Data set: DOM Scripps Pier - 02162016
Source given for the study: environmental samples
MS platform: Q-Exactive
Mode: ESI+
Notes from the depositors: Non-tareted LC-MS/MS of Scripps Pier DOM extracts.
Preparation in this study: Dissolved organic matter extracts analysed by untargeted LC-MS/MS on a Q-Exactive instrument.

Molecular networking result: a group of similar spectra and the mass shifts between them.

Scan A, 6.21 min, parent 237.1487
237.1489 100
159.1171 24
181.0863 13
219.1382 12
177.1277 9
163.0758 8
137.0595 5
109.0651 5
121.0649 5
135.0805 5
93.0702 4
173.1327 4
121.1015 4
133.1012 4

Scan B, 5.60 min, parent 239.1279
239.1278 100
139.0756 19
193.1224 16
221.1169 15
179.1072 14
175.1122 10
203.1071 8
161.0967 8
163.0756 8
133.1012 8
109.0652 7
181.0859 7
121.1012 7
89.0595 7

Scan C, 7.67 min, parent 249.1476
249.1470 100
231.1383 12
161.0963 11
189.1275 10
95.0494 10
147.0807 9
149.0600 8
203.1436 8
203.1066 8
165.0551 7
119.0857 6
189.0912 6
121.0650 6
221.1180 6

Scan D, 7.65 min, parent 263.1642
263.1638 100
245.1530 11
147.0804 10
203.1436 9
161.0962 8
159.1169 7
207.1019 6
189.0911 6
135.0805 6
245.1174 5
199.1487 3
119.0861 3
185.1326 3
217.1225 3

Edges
D vs C: delta m/z 14.0166, +CH2
D vs A: delta m/z 26.0154, +C2H2
B vs A: delta m/z 1.9792, +O -CH2

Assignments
C: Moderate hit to parthenolide, C=C1C(=O)OC2C1CCC(C)=CCCC1(C)OC21; C15H20O3 as [M+H]+. The formula is firmer than the structure. Could also be Damsin (C=C1C(=O)OC2C1CCC(C)C1CCC(=O)C12C). Class: Lipids and lipid-like molecules > Prenol lipids.
D: Ion formula C16H23O3+; adduct and structure open.
A: C14H21O3+; most likely C14H20O3 as [M+H]+. No structure assigned.
B: Main product ions: 221.1169 C13H17O3+, 203.1071 C13H15O2+, 193.1224 C12H17O2+, 179.1072 C11H15O2+, 175.1122 C12H15O+, 139.0756 C8H11O2+. C13H19O4+; most likely C13H18O4 as [M+H]+. No structure assigned.
